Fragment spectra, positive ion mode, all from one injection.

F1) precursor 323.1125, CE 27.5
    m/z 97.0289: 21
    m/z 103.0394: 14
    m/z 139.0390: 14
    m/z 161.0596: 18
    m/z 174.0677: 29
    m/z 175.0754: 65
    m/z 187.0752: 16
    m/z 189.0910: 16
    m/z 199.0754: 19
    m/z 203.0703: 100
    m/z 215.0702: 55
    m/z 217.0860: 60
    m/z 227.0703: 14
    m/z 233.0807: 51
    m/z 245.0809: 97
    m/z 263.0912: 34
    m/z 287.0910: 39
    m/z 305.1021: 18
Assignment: The ion is C16H19O7+.
Peak assignments: m/z 305.1021 C16H17O6+ loss of H2O; m/z 287.0910 C16H15O5+ loss of 2 H2O; m/z 263.0912 C14H15O5+ loss of C2H4O2; m/z 245.0809 C14H13O4+ loss of C2H6O3; m/z 233.0807 C13H13O4+ loss of C3H6O3; m/z 227.0703 C14H11O3+ loss of C2H8O4; m/z 217.0860 C13H13O3+; m/z 215.0702 C13H11O3+; m/z 203.0703 C12H11O3+; m/z 199.0754 C13H11O2+; m/z 189.0910 C12H13O2+; m/z 187.0752 C12H11O2+; m/z 175.0754 C11H11O2+; m/z 174.0677 C11H10O2+•; m/z 161.0596 C10H9O2+; m/z 139.0390 C7H7O3+; m/z 103.0394 C4H7O3+; m/z 97.0289 C5H5O2+

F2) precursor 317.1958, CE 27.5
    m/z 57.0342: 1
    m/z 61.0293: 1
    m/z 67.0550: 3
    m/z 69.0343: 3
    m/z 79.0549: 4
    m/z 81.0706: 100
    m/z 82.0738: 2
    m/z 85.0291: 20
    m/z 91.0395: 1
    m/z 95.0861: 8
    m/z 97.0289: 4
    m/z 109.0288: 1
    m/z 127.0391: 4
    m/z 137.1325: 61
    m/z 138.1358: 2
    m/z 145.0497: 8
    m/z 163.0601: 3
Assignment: Ion C16H29O6+, likely [M+H]+ of C16H28O6; structure open.
Peak assignments: m/z 145.0497 C6H9O4+; m/z 137.1325 C10H17+; m/z 95.0861 C7H11+; m/z 85.0291 C4H5O2+; m/z 81.0706 C6H9+; m/z 79.0549 C6H7+

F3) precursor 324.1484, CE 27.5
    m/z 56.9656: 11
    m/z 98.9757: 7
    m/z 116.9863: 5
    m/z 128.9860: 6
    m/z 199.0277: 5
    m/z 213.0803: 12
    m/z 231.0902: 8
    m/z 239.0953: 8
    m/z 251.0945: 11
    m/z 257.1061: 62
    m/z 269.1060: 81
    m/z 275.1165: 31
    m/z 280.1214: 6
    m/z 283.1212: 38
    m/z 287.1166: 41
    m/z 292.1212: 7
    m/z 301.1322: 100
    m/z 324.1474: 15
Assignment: Unknown.

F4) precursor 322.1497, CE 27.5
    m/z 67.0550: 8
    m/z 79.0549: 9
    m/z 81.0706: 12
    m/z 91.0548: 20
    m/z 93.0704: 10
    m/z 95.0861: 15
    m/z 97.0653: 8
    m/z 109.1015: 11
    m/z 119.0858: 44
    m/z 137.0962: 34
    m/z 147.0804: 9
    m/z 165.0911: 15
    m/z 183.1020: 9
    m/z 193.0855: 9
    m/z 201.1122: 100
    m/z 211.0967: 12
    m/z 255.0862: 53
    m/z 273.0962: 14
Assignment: Ion C13H24NO8+, likely [M+NH4]+ of C13H20O8; structure open.
Peak assignments: m/z 273.0962 C12H17O7+ loss of CH7NO; m/z 255.0862 C12H15O6+ loss of CH9NO2; m/z 211.0967 C11H15O4+; m/z 201.1122 C10H17O4+; m/z 193.0855 C11H13O3+; m/z 183.1020 C10H15O3+; m/z 165.0911 C10H13O2+; m/z 147.0804 C10H11O+; m/z 137.0962 C9H13O+; m/z 119.0858 C9H11+; m/z 109.1015 C8H13+; m/z 97.0653 C6H9O+; m/z 95.0861 C7H11+; m/z 93.0704 C7H9+; m/z 91.0548 C7H7+; m/z 81.0706 C6H9+; m/z 79.0549 C6H7+; m/z 67.0550 C5H7+

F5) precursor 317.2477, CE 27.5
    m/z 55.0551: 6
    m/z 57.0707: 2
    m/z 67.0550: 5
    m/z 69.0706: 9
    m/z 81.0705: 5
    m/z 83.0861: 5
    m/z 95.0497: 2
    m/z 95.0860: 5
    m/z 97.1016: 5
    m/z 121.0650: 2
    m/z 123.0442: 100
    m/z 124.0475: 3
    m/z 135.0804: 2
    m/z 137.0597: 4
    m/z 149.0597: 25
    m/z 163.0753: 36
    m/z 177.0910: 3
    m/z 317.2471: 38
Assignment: The ion is C21H33O2+.
Peak assignments: m/z 317.2471 C21H33O2+ (precursor); m/z 163.0753 C10H11O2+; m/z 149.0597 C9H9O2+; m/z 123.0442 C7H7O2+; m/z 97.1016 C7H13+; m/z 95.0860 C7H11+; m/z 83.0861 C6H11+; m/z 81.0705 C6H9+; m/z 69.0706 C5H9+; m/z 67.0550 C5H7+; m/z 55.0551 C4H7+

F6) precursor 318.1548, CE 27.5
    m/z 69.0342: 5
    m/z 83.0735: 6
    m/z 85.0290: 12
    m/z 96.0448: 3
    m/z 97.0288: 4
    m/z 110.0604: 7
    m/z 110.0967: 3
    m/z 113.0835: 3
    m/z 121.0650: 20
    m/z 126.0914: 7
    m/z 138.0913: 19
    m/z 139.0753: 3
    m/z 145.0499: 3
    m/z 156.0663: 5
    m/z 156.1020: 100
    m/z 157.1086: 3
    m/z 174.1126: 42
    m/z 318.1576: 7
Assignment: Ion C14H24NO7+, likely [M+H]+ of C14H23NO7; structure open.
Peak assignments: m/z 318.1576 C14H24NO7+ (precursor); m/z 174.1126 C8H16NO3+; m/z 156.1020 C8H14NO2+; m/z 156.0663 C7H10NO3+; m/z 138.0913 C8H12NO+; m/z 126.0914 C7H12NO+; m/z 121.0650 C8H9O+; m/z 110.0604 C6H8NO+; m/z 97.0288 C5H5O2+; m/z 85.0290 C4H5O2+; m/z 69.0342 C4H5O+

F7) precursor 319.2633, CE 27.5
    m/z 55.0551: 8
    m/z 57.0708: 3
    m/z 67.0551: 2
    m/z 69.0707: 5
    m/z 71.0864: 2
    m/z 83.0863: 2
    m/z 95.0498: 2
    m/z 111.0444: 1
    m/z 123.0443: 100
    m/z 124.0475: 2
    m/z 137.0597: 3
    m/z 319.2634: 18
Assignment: The ion is C21H35O2+.
Peak assignments: m/z 319.2634 C21H35O2+ (precursor); m/z 123.0443 C7H7O2+; m/z 69.0707 C5H9+; m/z 55.0551 C4H7+
Possible structures for C21H34O2 [M+H]+ (probability): 2-pentadecylcyclohexa-2,5-diene-1,4-dione, CCCCCCCCCCCCCCCC1=CC(=O)C=CC1=O, p=13%; something else, p=87%

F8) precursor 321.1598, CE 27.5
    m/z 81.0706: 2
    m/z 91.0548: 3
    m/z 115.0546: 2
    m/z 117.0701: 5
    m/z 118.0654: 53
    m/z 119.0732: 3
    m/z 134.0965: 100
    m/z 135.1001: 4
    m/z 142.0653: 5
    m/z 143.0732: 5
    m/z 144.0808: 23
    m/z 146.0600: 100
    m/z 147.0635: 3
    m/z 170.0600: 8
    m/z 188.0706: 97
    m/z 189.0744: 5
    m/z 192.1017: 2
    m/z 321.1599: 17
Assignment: The ion is C20H21N2O2+.
Peak assignments: m/z 321.1599 C20H21N2O2+ (precursor); m/z 188.0706 C11H10NO2+; m/z 170.0600 C11H8NO+; m/z 146.0600 C9H8NO+; m/z 144.0808 C10H10N+; m/z 142.0653 C10H8N+; m/z 134.0965 C9H12N+; m/z 118.0654 C8H8N+; m/z 117.0701 C9H9+

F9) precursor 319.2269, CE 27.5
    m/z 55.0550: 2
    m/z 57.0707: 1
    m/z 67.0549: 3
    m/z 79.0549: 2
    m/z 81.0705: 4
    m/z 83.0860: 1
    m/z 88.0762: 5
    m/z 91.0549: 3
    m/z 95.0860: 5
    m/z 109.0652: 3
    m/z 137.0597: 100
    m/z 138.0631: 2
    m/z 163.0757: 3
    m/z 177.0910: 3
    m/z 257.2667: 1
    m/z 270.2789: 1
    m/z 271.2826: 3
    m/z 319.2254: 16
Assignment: The ion is C20H31O3+.
Peak assignments: m/z 319.2254 C20H31O3+ (precursor); m/z 137.0597 C8H9O2+; m/z 95.0860 C7H11+; m/z 81.0705 C6H9+

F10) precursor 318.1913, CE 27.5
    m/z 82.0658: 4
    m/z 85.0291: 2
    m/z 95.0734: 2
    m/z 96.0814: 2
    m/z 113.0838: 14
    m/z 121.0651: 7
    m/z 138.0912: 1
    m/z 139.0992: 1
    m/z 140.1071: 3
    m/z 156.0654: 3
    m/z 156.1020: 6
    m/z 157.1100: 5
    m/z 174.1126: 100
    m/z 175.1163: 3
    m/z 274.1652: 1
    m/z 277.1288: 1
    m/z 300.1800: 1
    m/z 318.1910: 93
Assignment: Ion C15H28NO6+, likely [M+H]+ of C15H27NO6; structure open. Likely class: Pyrrolizidines.
Peak assignments: m/z 318.1910 C15H28NO6+ (precursor); m/z 174.1126 C8H16NO3+; m/z 156.1020 C8H14NO2+; m/z 121.0651 C8H9O+
Possible structures for C15H27NO6 [M+H]+ (probability): CC(C)C(O)(C(=O)OCC1CC[N+]2([O-])CCC(O)C12)C(C)O, p=28%; CC(C)C(O)(C(=O)OC1CC[N+]2([O-])CCC(CO)C12)C(C)O, p=20%; something else, p=52%

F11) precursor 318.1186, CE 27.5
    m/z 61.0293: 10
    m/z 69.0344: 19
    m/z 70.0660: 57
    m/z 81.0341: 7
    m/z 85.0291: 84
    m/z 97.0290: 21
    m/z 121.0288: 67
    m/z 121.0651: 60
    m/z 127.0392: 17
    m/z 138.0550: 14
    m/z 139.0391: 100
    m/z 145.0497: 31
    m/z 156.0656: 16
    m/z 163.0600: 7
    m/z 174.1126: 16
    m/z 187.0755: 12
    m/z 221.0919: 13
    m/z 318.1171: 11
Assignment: The ion is C13H20NO8+. Likely class: Organooxygen compounds.
Peak assignments: m/z 318.1171 C13H20NO8+ (precursor); m/z 187.0755 C12H11O2+; m/z 174.1126 C8H16NO3+; m/z 163.0600 C6H11O5+; m/z 156.0656 C7H10NO3+; m/z 145.0497 C6H9O4+; m/z 139.0391 C7H7O3+; m/z 127.0392 C6H7O3+; m/z 121.0651 C8H9O+; m/z 121.0288 C7H5O2+; m/z 97.0290 C5H5O2+; m/z 85.0291 C4H5O2+; m/z 81.0341 C5H5O+; m/z 69.0344 C4H5O+; m/z 61.0293 C2H5O2+

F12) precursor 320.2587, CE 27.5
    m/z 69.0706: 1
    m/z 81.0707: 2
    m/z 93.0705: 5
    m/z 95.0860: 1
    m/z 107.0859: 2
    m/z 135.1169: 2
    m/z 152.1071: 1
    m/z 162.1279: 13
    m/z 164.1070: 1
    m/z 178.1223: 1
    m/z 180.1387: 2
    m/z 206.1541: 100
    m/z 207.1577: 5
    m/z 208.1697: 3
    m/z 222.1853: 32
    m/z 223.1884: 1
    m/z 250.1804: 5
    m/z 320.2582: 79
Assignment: The ion is C20H34NO2+.
Peak assignments: m/z 320.2582 C20H34NO2+ (precursor); m/z 250.1804 C15H24NO2+ loss of C5H10; m/z 222.1853 C14H24NO+ loss of C6H10O; m/z 206.1541 C13H20NO+; m/z 162.1279 C11H16N+; m/z 93.0705 C7H9+

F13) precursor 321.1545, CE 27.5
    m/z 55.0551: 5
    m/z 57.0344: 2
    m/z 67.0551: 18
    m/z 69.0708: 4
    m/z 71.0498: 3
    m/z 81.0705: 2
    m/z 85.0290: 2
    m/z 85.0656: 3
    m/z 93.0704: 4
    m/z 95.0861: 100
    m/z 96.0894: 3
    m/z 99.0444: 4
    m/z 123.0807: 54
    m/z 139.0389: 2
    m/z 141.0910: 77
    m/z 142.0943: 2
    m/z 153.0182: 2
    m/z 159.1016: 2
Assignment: The ion is C14H25O8+.
Peak assignments: m/z 141.0910 C8H13O2+; m/z 123.0807 C8H11O+; m/z 95.0861 C7H11+; m/z 93.0704 C7H9+; m/z 67.0551 C5H7+; m/z 55.0551 C4H7+

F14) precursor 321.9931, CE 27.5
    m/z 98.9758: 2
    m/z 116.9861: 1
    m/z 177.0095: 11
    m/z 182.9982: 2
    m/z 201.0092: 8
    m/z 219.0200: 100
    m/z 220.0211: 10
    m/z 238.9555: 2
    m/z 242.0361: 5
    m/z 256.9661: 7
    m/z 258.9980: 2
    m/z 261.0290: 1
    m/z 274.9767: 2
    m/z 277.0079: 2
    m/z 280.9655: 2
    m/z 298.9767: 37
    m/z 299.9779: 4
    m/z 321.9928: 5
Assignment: Unassigned.

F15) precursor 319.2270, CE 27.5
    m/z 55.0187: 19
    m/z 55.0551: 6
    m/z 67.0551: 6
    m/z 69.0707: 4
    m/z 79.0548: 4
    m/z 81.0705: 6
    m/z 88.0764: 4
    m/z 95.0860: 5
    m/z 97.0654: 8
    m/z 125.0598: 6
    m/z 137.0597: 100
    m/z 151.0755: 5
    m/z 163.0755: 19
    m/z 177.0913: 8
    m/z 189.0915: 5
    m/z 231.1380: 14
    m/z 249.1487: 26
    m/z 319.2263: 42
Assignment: The ion is C20H31O3+.
Peak assignments: m/z 319.2263 C20H31O3+ (precursor); m/z 249.1487 C15H21O3+ loss of C5H10; m/z 231.1380 C15H19O2+ loss of C5H12O; m/z 189.0915 C12H13O2+; m/z 177.0913 C11H13O2+; m/z 163.0755 C10H11O2+; m/z 151.0755 C9H11O2+; m/z 137.0597 C8H9O2+; m/z 125.0598 C7H9O2+; m/z 97.0654 C6H9O+; m/z 95.0860 C7H11+; m/z 81.0705 C6H9+; m/z 69.0707 C5H9+; m/z 67.0551 C5H7+; m/z 55.0551 C4H7+; m/z 55.0187 C3H3O+

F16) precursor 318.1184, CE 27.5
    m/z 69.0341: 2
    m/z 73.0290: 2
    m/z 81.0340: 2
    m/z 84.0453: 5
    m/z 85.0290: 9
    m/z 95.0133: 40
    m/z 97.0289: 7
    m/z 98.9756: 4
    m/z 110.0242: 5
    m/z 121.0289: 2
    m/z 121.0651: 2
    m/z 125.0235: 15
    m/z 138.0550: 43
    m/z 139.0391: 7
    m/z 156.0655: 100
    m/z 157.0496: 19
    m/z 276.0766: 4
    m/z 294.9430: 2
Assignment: The ion is C13H20NO8+.
Peak assignments: m/z 157.0496 C7H9O4+; m/z 156.0655 C7H10NO3+; m/z 139.0391 C7H7O3+; m/z 138.0550 C7H8NO2+; m/z 125.0235 C6H5O3+; m/z 110.0242 C5H4NO2+; m/z 97.0289 C5H5O2+; m/z 95.0133 C5H3O2+; m/z 85.0290 C4H5O2+; m/z 84.0453 C4H6NO+

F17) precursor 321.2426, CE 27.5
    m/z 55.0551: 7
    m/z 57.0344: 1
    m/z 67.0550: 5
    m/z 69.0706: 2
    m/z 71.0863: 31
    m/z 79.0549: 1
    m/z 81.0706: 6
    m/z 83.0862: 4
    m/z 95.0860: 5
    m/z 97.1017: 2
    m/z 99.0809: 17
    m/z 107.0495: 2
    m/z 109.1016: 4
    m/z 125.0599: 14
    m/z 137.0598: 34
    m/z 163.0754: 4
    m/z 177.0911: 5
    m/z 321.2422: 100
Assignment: Ion C20H33O3+, likely [M+H]+ of C20H32O3; structure open.
Peak assignments: m/z 321.2422 C20H33O3+ (precursor); m/z 177.0911 C11H13O2+; m/z 163.0754 C10H11O2+; m/z 137.0598 C8H9O2+; m/z 125.0599 C7H9O2+; m/z 109.1016 C8H13+; m/z 107.0495 C7H7O+; m/z 99.0809 C6H11O+; m/z 97.1017 C7H13+; m/z 95.0860 C7H11+; m/z 83.0862 C6H11+; m/z 81.0706 C6H9+; m/z 79.0549 C6H7+; m/z 71.0863 C5H11+; m/z 69.0706 C5H9+; m/z 67.0550 C5H7+; m/z 57.0344 C3H5O+; m/z 55.0551 C4H7+

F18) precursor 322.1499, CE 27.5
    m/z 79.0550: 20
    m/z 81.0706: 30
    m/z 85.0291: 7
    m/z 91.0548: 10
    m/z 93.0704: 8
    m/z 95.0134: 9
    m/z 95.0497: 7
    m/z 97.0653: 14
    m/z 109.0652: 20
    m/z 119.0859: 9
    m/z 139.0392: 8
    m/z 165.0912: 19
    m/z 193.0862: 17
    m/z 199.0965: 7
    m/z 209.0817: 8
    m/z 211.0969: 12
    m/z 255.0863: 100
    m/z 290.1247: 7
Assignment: Ion C13H24NO8+, likely [M+NH4]+ of C13H20O8; structure open.
Peak assignments: m/z 255.0863 C12H15O6+ loss of CH9NO2; m/z 211.0969 C11H15O4+; m/z 209.0817 C11H13O4+; m/z 199.0965 C10H15O4+; m/z 193.0862 C11H13O3+; m/z 165.0912 C10H13O2+; m/z 139.0392 C7H7O3+; m/z 119.0859 C9H11+; m/z 109.0652 C7H9O+; m/z 97.0653 C6H9O+; m/z 95.0497 C6H7O+; m/z 95.0134 C5H3O2+; m/z 93.0704 C7H9+; m/z 91.0548 C7H7+; m/z 85.0291 C4H5O2+; m/z 81.0706 C6H9+; m/z 79.0550 C6H7+

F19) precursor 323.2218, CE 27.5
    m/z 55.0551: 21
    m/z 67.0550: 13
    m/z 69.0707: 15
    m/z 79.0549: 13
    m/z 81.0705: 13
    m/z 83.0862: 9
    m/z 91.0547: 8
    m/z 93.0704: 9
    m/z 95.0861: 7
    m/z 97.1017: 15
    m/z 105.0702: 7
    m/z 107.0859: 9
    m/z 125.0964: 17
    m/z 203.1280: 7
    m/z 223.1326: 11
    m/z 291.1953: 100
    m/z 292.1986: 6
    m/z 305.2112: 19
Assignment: The ion is C19H31O4+.
Peak assignments: m/z 305.2112 C19H29O3+ loss of H2O; m/z 291.1953 C18H27O3+ loss of CH4O; m/z 223.1326 C13H19O3+; m/z 203.1280 C10H19O4+; m/z 125.0964 C8H13O+; m/z 107.0859 C8H11+; m/z 105.0702 C8H9+; m/z 97.1017 C7H13+; m/z 95.0861 C7H11+; m/z 93.0704 C7H9+; m/z 91.0547 C7H7+; m/z 83.0862 C6H11+; m/z 81.0705 C6H9+; m/z 79.0549 C6H7+; m/z 69.0707 C5H9+; m/z 67.0550 C5H7+; m/z 55.0551 C4H7+

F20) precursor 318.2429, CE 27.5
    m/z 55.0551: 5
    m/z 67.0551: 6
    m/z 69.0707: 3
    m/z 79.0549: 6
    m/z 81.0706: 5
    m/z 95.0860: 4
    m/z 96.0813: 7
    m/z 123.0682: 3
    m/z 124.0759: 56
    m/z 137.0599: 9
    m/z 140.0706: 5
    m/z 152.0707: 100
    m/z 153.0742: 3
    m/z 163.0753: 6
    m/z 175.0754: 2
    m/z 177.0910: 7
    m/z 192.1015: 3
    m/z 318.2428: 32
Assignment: Ion C20H32NO2+, likely [M+H]+ of C20H31NO2; structure open.
Peak assignments: m/z 318.2428 C20H32NO2+ (precursor); m/z 177.0910 C11H13O2+; m/z 163.0753 C10H11O2+; m/z 152.0707 C8H10NO2+; m/z 140.0706 C7H10NO2+; m/z 137.0599 C8H9O2+; m/z 124.0759 C7H10NO+; m/z 96.0813 C6H10N+; m/z 81.0706 C6H9+; m/z 79.0549 C6H7+; m/z 67.0551 C5H7+; m/z 55.0551 C4H7+

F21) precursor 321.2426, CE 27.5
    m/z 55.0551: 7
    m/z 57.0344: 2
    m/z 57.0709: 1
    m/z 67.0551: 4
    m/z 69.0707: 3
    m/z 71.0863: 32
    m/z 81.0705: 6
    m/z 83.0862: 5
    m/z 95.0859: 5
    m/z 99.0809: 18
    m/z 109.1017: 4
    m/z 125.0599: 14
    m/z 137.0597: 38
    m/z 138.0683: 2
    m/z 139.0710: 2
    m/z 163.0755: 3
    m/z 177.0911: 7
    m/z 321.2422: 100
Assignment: Ion C20H33O3+, likely [M+H]+ of C20H32O3; structure open.
Peak assignments: m/z 321.2422 C20H33O3+ (precursor); m/z 177.0911 C11H13O2+; m/z 163.0755 C10H11O2+; m/z 137.0597 C8H9O2+; m/z 125.0599 C7H9O2+; m/z 109.1017 C8H13+; m/z 99.0809 C6H11O+; m/z 95.0859 C7H11+; m/z 83.0862 C6H11+; m/z 81.0705 C6H9+; m/z 71.0863 C5H11+; m/z 69.0707 C5H9+; m/z 67.0551 C5H7+; m/z 57.0344 C3H5O+; m/z 55.0551 C4H7+

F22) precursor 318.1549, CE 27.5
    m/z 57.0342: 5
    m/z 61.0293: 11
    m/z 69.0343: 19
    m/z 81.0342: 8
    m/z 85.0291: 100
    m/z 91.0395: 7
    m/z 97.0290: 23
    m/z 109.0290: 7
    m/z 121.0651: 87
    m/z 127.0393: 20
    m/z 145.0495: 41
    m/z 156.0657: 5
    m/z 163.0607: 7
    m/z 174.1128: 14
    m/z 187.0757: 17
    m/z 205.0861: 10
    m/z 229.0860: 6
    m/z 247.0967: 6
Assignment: Salidroside, C14H20O7, [M+NH4]+, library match (level 2). SMILES OCC1OC(OCCc2ccc(O)cc2)C(O)C(O)C1O Could also be 2-[4-(2-hydroxyethyl)phenoxy]-6-(hydroxymethyl)oxane-3,4,5-triol (OCCc1ccc(OC2OC(CO)C(O)C(O)C2O)cc1). Class: Organooxygen compounds.
Peak assignments: m/z 247.0967 C14H15O4+ loss of H9NO3; m/z 229.0860 C14H13O3+ loss of H11NO4; m/z 205.0861 C12H13O3+; m/z 187.0757 C12H11O2+; m/z 163.0607 C6H11O5+; m/z 145.0495 C6H9O4+; m/z 127.0393 C6H7O3+; m/z 121.0651 C8H9O+; m/z 109.0290 C6H5O2+; m/z 97.0290 C5H5O2+; m/z 91.0395 C3H7O3+; m/z 85.0291 C4H5O2+; m/z 81.0342 C5H5O+; m/z 69.0343 C4H5O+; m/z 61.0293 C2H5O2+; m/z 57.0342 C3H5O+

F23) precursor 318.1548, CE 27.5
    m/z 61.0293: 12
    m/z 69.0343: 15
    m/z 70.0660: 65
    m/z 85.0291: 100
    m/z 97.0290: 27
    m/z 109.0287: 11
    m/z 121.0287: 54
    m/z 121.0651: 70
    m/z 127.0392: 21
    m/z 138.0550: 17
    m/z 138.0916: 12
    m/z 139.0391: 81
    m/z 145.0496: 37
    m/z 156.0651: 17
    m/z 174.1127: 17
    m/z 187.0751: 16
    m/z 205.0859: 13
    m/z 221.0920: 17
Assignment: The ion is C14H24NO7+.
Peak assignments: m/z 205.0859 C12H13O3+; m/z 187.0751 C12H11O2+; m/z 174.1127 C8H16NO3+; m/z 156.0651 C7H10NO3+; m/z 145.0496 C6H9O4+; m/z 139.0391 C7H7O3+; m/z 127.0392 C6H7O3+; m/z 121.0651 C8H9O+; m/z 121.0287 C7H5O2+; m/z 109.0287 C6H5O2+; m/z 97.0290 C5H5O2+; m/z 85.0291 C4H5O2+; m/z 69.0343 C4H5O+; m/z 61.0293 C2H5O2+

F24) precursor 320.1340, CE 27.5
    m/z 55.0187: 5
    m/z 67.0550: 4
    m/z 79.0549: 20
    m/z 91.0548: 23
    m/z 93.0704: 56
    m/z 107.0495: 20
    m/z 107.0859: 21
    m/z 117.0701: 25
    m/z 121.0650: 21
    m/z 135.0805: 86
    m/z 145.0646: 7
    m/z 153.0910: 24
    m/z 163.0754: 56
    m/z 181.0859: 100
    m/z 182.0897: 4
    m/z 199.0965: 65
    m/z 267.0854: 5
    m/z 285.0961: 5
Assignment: Ion C13H22NO8+, likely [M+NH4]+ of C13H18O8; structure open. Likely class: Carboxylic acids and derivatives.
Peak assignments: m/z 285.0961 C13H17O7+ loss of H2O + NH3; m/z 199.0965 C10H15O4+; m/z 181.0859 C10H13O3+; m/z 163.0754 C10H11O2+; m/z 153.0910 C9H13O2+; m/z 145.0646 C10H9O+; m/z 135.0805 C9H11O+; m/z 121.0650 C8H9O+; m/z 117.0701 C9H9+; m/z 107.0859 C8H11+; m/z 107.0495 C7H7O+; m/z 93.0704 C7H9+; m/z 91.0548 C7H7+; m/z 79.0549 C6H7+; m/z 67.0550 C5H7+; m/z 55.0187 C3H3O+

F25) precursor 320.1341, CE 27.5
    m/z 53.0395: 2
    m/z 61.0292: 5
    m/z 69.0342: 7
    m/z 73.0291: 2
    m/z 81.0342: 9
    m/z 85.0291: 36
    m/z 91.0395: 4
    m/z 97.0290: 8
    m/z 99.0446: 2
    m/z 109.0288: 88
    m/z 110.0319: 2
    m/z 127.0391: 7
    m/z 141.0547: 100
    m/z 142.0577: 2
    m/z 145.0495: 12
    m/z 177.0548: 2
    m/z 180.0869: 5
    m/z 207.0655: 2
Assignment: Ion C13H22NO8+, likely [M+NH4]+ of C13H18O8; structure open. Likely class: Organooxygen compounds.
Peak assignments: m/z 180.0869 C6H14NO5+; m/z 145.0495 C6H9O4+; m/z 141.0547 C7H9O3+; m/z 127.0391 C6H7O3+; m/z 109.0288 C6H5O2+; m/z 97.0290 C5H5O2+; m/z 85.0291 C4H5O2+; m/z 81.0342 C5H5O+; m/z 69.0342 C4H5O+; m/z 61.0292 C2H5O2+
Possible structures for C13H18O8 [M+NH4]+ (probability): Methoxybenzenediol + O-Hex, COc1cc(O)ccc1OC1OC(CO)C(O)C(O)C1O, p=26%; COc1cc(O)cc(OC2OC(CO)C(O)C(O)C2O)c1, p=13%; Tachioside, COc1cc(OC2OC(CO)C(O)C(O)C2O)ccc1O, p=12%; COc1ccc(O)c(OC2OC(CO)C(O)C(O)C2O)c1, p=7%; COc1c(O)cccc1OC1OC(CO)C(O)C(O)C1O, p=6%; something else, p=36%

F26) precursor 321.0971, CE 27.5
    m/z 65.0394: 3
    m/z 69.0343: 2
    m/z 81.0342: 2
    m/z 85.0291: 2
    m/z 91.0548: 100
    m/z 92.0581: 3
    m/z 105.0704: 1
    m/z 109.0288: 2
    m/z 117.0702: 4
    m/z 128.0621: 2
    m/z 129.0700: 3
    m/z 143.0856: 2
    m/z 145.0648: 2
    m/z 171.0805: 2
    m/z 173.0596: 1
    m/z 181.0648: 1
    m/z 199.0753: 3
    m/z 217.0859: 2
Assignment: The ion is C16H17O7+.
Peak assignments: m/z 91.0548 C7H7+

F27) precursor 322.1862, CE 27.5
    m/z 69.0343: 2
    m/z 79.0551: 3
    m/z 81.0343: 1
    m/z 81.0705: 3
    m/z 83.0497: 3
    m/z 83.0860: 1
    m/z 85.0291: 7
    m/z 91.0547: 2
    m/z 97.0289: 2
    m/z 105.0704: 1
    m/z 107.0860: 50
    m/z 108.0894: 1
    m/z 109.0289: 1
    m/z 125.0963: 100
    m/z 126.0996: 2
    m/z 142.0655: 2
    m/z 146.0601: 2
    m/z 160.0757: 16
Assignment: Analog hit: 2-(hydroxymethyl)-6-(6-hydroxy-6-methyl-3-propan-2-ylcyclohex-3-en-1-yl)oxyoxane-3,4,5-triol | CC(C)C1=CCC(C)(O)C(OC2OC(CO)C(O)C(O)C2O)C1 | [M+NH4]+ | delta -28.0313 | -C2H4. That gives C14H24O7 ([M+NH4]+). The formula is firmer than the structure.
Peak assignments: m/z 125.0963 C8H13O+; m/z 107.0860 C8H11+; m/z 105.0704 C8H9+; m/z 97.0289 C5H5O2+; m/z 91.0547 C7H7+; m/z 85.0291 C4H5O2+; m/z 81.0705 C6H9+; m/z 79.0551 C6H7+; m/z 69.0343 C4H5O+

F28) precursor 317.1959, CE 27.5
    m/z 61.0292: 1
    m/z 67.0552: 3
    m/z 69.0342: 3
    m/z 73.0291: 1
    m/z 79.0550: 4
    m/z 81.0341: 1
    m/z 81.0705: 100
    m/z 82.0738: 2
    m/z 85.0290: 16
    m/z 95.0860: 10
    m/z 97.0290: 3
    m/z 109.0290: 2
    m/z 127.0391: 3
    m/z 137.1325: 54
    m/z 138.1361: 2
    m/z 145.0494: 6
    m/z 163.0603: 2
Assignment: Ion C16H29O6+, likely [M+H]+ of C16H28O6; structure open.
Peak assignments: m/z 145.0494 C6H9O4+; m/z 137.1325 C10H17+; m/z 95.0860 C7H11+; m/z 85.0290 C4H5O2+; m/z 81.0705 C6H9+; m/z 79.0550 C6H7+

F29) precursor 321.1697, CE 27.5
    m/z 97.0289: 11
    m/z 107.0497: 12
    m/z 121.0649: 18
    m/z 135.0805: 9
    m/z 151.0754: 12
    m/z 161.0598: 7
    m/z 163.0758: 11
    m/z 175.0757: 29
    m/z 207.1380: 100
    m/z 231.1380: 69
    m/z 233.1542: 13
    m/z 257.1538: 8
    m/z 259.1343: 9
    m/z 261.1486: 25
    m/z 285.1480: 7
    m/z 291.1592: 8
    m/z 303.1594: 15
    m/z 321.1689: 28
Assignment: The ion is C18H25O5+.
Peak assignments: m/z 321.1689 C18H25O5+ (precursor); m/z 303.1594 C18H23O4+ loss of H2O; m/z 291.1592 C17H23O4+ loss of CH2O; m/z 285.1480 C18H21O3+ loss of 2 H2O; m/z 261.1486 C16H21O3+ loss of C2H4O2; m/z 257.1538 C17H21O2+ loss of CH2O2 + H2O; m/z 233.1542 C15H21O2+ loss of C3H4O3; m/z 231.1380 C15H19O2+ loss of C3H6O3; m/z 207.1380 C13H19O2+; m/z 175.0757 C11H11O2+; m/z 163.0758 C10H11O2+; m/z 161.0598 C10H9O2+; m/z 151.0754 C9H11O2+; m/z 135.0805 C9H11O+; m/z 121.0649 C8H9O+; m/z 107.0497 C7H7O+; m/z 97.0289 C5H5O2+

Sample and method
Source given for the study: Ardisia japonica
MS platform: Q Exactive
Study: Reference metabolome of Ardisia japonica, several tissues, redundant spectra removed
